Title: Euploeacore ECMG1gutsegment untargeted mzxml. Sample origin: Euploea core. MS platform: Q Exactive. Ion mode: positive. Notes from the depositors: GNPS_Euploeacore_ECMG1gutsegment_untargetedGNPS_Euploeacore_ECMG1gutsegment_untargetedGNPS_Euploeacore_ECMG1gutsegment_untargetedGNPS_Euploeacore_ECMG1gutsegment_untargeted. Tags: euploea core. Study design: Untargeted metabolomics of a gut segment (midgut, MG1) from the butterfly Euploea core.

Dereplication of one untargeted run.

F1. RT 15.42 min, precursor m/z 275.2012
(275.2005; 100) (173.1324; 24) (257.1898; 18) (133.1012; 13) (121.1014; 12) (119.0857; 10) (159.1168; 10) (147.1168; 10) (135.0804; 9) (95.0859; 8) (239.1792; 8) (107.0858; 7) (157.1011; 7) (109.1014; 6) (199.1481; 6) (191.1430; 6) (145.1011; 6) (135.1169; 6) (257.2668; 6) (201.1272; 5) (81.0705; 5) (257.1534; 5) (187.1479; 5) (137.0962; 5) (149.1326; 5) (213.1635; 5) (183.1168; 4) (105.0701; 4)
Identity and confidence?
Composition C18H27O2+; not identified further. Class: Prenol lipids.
Peaks: 81.0705 C6H9+; 95.0859 C7H11+; 105.0701 C8H9+; 107.0858 C8H11+; 109.1014 C8H13+; 119.0857 C9H11+; 121.1014 C9H13+; 133.1012 C10H13+; 135.0804 C9H11O+; 135.1169 C10H15+; 137.0962 C9H13O+; 145.1011 C11H13+; 147.1168 C11H15+; 149.1326 C11H17+; 157.1011 C12H13+; 159.1168 C12H15+; 173.1324 C13H17+; 187.1479 C14H19+; 191.1430 C13H19O+; 199.1481 C15H19+; 201.1272 C14H17O+; 213.1635 C16H21+; 239.1792 C18H23+; 257.1898 C18H25O+; 275.2005 C18H27O2+ (precursor)

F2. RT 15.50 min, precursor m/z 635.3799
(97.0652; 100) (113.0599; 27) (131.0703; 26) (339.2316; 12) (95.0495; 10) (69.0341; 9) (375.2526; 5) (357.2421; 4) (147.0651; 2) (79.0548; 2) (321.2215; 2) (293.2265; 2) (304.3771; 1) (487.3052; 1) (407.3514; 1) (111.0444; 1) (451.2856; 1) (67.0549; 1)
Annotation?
Likely formula C35H54O10 ([M+H]+, ion C35H55O10+). Class: Steroids and steroid derivatives.
Peaks: 69.0341 C4H5O+; 95.0495 C6H7O+; 97.0652 C6H9O+; 113.0599 C6H9O2+; 131.0703 C6H11O3+; 339.2316 C23H31O2+; 357.2421 C23H33O3+; 375.2526 C23H35O4+
Chance of each structure for C35H54O10 [M+H]+: CC1OC(OC2C(O)CC(OC3CCC4(C)C(CCC5C4CCC4(C)C(C6=CC(=O)OC6)CCC54O)C3)OC2C)CC(O)C1O 0.44; something else 0.56

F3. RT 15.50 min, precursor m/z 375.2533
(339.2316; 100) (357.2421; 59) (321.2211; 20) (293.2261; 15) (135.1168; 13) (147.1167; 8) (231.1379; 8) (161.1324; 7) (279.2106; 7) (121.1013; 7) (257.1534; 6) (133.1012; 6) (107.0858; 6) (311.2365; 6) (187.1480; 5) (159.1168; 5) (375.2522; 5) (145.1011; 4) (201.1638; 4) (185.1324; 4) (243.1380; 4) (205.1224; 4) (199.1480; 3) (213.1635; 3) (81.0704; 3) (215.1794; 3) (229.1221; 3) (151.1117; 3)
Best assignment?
Tentative: Digitoxigenin (C23H34O4, [M+H]+), CC12CCC(O)CC1CCC1C2CCC2(C)C(C3=CC(=O)OC3)CCC12O, or a close isomer. Class: Steroids and steroid derivatives.
Peaks: 81.0704 C6H9+; 107.0858 C8H11+; 121.1013 C9H13+; 133.1012 C10H13+; 135.1168 C10H15+; 145.1011 C11H13+; 147.1167 C11H15+; 159.1168 C12H15+; 161.1324 C12H17+; 185.1324 C14H17+; 187.1480 C14H19+; 199.1480 C15H19+; 201.1638 C15H21+; 205.1224 C13H17O2+; 213.1635 C16H21+; 231.1379 C15H19O2+; 243.1380 C16H19O2+; 257.1534 C17H21O2+; 279.2106 C21H27+; 293.2261 C22H29+; 321.2211 C23H29O+; 339.2316 C23H31O2+; 357.2421 C23H33O3+; 375.2522 C23H35O4+ (precursor)

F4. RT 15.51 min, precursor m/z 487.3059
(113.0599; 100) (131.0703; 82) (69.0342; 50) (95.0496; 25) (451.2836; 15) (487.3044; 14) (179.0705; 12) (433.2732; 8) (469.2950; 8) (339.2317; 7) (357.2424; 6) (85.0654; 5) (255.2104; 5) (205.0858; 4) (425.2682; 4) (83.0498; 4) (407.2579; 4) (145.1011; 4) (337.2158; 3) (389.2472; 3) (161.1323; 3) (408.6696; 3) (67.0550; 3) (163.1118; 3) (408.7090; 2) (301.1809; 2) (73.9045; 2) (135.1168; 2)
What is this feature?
Composition C29H43O6+; not identified further. Class: Steroids and steroid derivatives.
Peaks: 69.0342 C4H5O+; 83.0498 C5H7O+; 85.0654 C5H9O+; 95.0496 C6H7O+; 113.0599 C6H9O2+; 131.0703 C6H11O3+; 179.0705 C10H11O3+; 205.0858 C12H13O3+; 255.2104 C19H27+; 339.2317 C23H31O2+; 357.2424 C23H33O3+; 425.2682 C27H37O4+; 433.2732 C29H37O3+; 451.2836 C29H39O4+; 469.2950 C29H41O5+; 487.3044 C29H43O6+ (precursor)

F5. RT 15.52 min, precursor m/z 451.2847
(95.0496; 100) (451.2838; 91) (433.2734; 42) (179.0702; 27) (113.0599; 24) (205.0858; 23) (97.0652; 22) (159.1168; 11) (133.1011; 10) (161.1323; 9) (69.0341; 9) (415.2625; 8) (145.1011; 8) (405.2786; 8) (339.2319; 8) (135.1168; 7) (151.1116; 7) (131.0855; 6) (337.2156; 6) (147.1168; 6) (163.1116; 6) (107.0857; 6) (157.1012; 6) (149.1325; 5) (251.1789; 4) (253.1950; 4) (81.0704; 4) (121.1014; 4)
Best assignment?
Composition C29H39O4+; not identified further.
Peaks: 69.0341 C4H5O+; 81.0704 C6H9+; 95.0496 C6H7O+; 97.0652 C6H9O+; 107.0857 C8H11+; 113.0599 C6H9O2+; 131.0855 C10H11+; 133.1011 C10H13+; 135.1168 C10H15+; 145.1011 C11H13+; 147.1168 C11H15+; 149.1325 C11H17+; 151.1116 C10H15O+; 157.1012 C12H13+; 159.1168 C12H15+; 161.1323 C12H17+; 163.1116 C11H15O+; 179.0702 C10H11O3+; 205.0858 C12H13O3+; 251.1789 C19H23+; 253.1950 C19H25+; 337.2156 C23H29O2+; 339.2319 C23H31O2+; 405.2786 C28H37O2+; 415.2625 C29H35O2+; 433.2734 C29H37O3+; 451.2838 C29H39O4+ (precursor)
